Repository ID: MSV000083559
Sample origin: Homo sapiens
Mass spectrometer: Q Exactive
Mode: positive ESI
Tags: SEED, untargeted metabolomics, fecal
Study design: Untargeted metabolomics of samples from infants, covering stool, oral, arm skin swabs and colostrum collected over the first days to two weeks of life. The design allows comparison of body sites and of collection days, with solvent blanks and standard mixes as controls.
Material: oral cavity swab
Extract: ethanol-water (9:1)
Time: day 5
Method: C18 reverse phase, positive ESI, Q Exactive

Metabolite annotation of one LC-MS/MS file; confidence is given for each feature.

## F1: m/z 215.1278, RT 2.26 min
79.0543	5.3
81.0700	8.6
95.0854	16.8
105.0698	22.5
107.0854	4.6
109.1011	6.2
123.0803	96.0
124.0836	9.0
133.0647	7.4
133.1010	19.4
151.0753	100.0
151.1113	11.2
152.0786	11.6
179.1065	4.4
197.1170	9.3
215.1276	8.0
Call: Ion formula C11H19O4+; adduct and structure open.
Peaks:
79.0543 C6H7+
81.0700 C6H9+
95.0854 C7H11+
105.0698 C8H9+
107.0854 C8H11+
109.1011 C8H13+
123.0803 C8H11O+ (loss of C3H8O3)
133.0647 C9H9O+ (loss of C2H10O3)
133.1010 C10H13+ (loss of CH6O4)
151.0753 C9H11O2+ (loss of C2H8O2)
151.1113 C10H15O+ (loss of CH2O2 + H2O)
179.1065 C11H15O2+ (loss of 2 H2O)
197.1170 C11H17O3+ (loss of H2O)
215.1276 C11H19O4+ precursor

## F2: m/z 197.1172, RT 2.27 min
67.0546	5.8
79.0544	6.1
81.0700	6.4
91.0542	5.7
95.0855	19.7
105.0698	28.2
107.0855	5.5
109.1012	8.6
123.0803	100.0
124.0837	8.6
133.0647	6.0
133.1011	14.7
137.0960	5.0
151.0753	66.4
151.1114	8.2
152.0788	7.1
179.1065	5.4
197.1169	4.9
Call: Ion formula C11H17O3+; adduct and structure open.
Peaks:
67.0546 C5H7+
79.0544 C6H7+
81.0700 C6H9+
91.0542 C7H7+
95.0855 C7H11+
105.0698 C8H9+ (loss of C3H8O3)
107.0855 C8H11+ (loss of C3H6O3)
109.1012 C8H13+ (loss of C3H4O3)
123.0803 C8H11O+ (loss of C3H6O2)
133.0647 C9H9O+ (loss of C2H8O2)
133.1011 C10H13+ (loss of CH2O2 + H2O)
137.0960 C9H13O+ (loss of C2H4O2)
151.0753 C9H11O2+ (loss of C2H6O)
151.1114 C10H15O+ (loss of CH2O2)
179.1065 C11H15O2+ (loss of H2O)
197.1169 C11H17O3+ precursor

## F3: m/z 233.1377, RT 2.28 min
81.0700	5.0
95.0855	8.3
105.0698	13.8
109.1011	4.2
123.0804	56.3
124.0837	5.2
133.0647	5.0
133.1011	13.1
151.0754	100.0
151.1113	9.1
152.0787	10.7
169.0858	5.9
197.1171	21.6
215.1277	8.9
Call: Likely formula C11H20O5 ([M+H]+, ion C11H21O5+).
Peaks:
81.0700 C6H9+
95.0855 C7H11+
105.0698 C8H9+
109.1011 C8H13+
123.0804 C8H11O+
133.0647 C9H9O+
133.1011 C10H13+
151.0754 C9H11O2+ (loss of C2H10O3)
151.1113 C10H15O+ (loss of CH6O4)
169.0858 C9H13O3+ (loss of C2H8O2)
197.1171 C11H17O3+ (loss of 2 H2O)
215.1277 C11H19O4+ (loss of H2O)

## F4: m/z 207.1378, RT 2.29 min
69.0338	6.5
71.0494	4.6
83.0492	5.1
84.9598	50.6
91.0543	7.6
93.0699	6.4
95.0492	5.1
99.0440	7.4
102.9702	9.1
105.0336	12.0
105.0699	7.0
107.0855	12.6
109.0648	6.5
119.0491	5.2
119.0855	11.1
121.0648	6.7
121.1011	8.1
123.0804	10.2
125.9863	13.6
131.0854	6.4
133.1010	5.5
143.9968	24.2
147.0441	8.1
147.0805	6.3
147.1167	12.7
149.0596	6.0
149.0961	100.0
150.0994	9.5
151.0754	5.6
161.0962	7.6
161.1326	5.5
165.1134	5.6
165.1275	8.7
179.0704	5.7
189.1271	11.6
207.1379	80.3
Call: Ion formula C13H19O2+; adduct and structure open.
Peaks:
69.0338 C4H5O+
71.0494 C4H7O+
83.0492 C5H7O+
91.0543 C7H7+
93.0699 C7H9+
95.0492 C6H7O+
99.0440 C5H7O2+
105.0336 C7H5O+
105.0699 C8H9+
107.0855 C8H11+
109.0648 C7H9O+ (loss of C6H10O)
119.0491 C8H7O+ (loss of C5H12O)
119.0855 C9H11+ (loss of C4H8O2)
121.0648 C8H9O+ (loss of C5H10O)
121.1011 C9H13+ (loss of C4H6O2)
123.0804 C8H11O+ (loss of C5H8O)
131.0854 C10H11+ (loss of C3H8O2)
133.1010 C10H13+ (loss of C3H6O2)
147.0805 C10H11O+ (loss of C3H8O)
147.1167 C11H15+ (loss of C2H4O2)
149.0596 C9H9O2+ (loss of C4H10)
149.0961 C10H13O+ (loss of C3H6O)
151.0754 C9H11O2+ (loss of C4H8)
161.0962 C11H13O+ (loss of C2H6O)
161.1326 C12H17+ (loss of CH2O2)
165.1275 C11H17O+ (loss of C2H2O)
189.1271 C13H17O+ (loss of H2O)
207.1379 C13H19O2+ precursor

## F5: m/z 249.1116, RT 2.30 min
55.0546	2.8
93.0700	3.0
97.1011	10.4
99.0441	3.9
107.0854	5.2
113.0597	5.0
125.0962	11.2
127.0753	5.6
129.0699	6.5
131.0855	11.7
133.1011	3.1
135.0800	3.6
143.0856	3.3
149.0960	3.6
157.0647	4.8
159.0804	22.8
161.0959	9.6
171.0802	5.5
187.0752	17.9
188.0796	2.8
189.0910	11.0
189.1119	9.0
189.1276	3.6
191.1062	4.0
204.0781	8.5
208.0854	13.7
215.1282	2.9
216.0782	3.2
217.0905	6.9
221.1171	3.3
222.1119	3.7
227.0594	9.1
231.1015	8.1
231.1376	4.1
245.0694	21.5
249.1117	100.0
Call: Ion formula C14H17O4+; adduct and structure open.
Peaks:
55.0546 C4H7+
93.0700 C7H9+
97.1011 C7H13+
99.0441 C5H7O2+
107.0854 C8H11+
113.0597 C6H9O2+
125.0962 C8H13O+
127.0753 C7H11O2+
129.0699 C10H9+
131.0855 C10H11+
133.1011 C10H13+
135.0800 C9H11O+
143.0856 C11H11+
149.0960 C10H13O+
157.0647 C11H9O+ (loss of C3H8O3)
159.0804 C11H11O+ (loss of C3H6O3)
161.0959 C11H13O+ (loss of C3H4O3)
171.0802 C12H11O+ (loss of C2H6O3)
187.0752 C12H11O2+ (loss of C2H6O2)
189.0910 C12H13O2+ (loss of C2H4O2)
191.1062 C12H15O2+ (loss of C2H2O2)
204.0781 C12H12O3+•
216.0782 C13H12O3+•
221.1171 C13H17O3+ (loss of CO)
231.1015 C14H15O3+ (loss of H2O)
249.1117 C14H17O4+ precursor

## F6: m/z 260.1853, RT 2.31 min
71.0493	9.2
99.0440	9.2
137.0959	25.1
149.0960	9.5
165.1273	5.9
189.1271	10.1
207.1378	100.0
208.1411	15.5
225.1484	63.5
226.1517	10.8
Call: Likely formula C13H22O4 ([M+NH4]+, ion C13H26NO4+).
Peaks:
71.0493 C4H7O+
99.0440 C5H7O2+
137.0959 C9H13O+
149.0960 C10H13O+
165.1273 C11H17O+ (loss of C2H9NO3)
189.1271 C13H17O+ (loss of H9NO3)
207.1378 C13H19O2+ (loss of 2 H2O + NH3)
225.1484 C13H21O3+ (loss of H2O + NH3)

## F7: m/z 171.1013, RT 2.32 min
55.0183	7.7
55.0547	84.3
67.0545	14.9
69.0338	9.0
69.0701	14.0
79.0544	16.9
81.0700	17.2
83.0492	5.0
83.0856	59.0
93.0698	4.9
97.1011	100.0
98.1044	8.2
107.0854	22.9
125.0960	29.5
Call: Ion formula C9H15O3+; adduct and structure open.
Peaks:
55.0183 C3H3O+
55.0547 C4H7+
67.0545 C5H7+
69.0338 C4H5O+
69.0701 C5H9+
79.0544 C6H7+ (loss of C3H8O3)
81.0700 C6H9+ (loss of C3H6O3)
83.0492 C5H7O+ (loss of C4H8O2)
83.0856 C6H11+ (loss of C3H4O3)
93.0698 C7H9+ (loss of C2H6O3)
97.1011 C7H13+ (loss of C2H2O3)
107.0854 C8H11+ (loss of CH2O2 + H2O)
125.0960 C8H13O+ (loss of CH2O2)

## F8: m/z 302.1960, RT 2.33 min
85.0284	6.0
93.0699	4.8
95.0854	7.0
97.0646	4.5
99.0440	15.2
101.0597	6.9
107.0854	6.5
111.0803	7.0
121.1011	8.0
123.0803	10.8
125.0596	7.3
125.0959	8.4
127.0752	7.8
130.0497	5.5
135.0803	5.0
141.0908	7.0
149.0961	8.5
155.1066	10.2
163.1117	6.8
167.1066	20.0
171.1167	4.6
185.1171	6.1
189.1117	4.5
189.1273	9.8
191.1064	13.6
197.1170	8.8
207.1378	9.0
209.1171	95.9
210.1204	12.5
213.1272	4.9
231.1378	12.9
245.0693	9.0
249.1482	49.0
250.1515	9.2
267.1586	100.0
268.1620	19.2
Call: Likely formula C15H24O5 ([M+NH4]+, ion C15H28NO5+).
Peaks:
85.0284 C4H5O2+
93.0699 C7H9+
95.0854 C7H11+
97.0646 C6H9O+
99.0440 C5H7O2+
101.0597 C5H9O2+
107.0854 C8H11+
111.0803 C7H11O+
121.1011 C9H13+
123.0803 C8H11O+
125.0596 C7H9O2+
125.0959 C8H13O+
127.0752 C7H11O2+
135.0803 C9H11O+
141.0908 C8H13O2+
149.0961 C10H13O+
155.1066 C9H15O2+
163.1117 C11H15O+
167.1066 C10H15O2+
171.1167 C13H15+
185.1171 C10H17O3+
189.1117 C9H17O4+
189.1273 C13H17O+
191.1064 C12H15O2+
197.1170 C11H17O3+
207.1378 C13H19O2+ (loss of C2H9NO3)
209.1171 C12H17O3+ (loss of C3H11NO2)
213.1272 C15H17O+ (loss of H11NO4)
231.1378 C15H19O2+ (loss of H9NO3)
249.1482 C15H21O3+ (loss of 2 H2O + NH3)
267.1586 C15H23O4+ (loss of H2O + NH3)
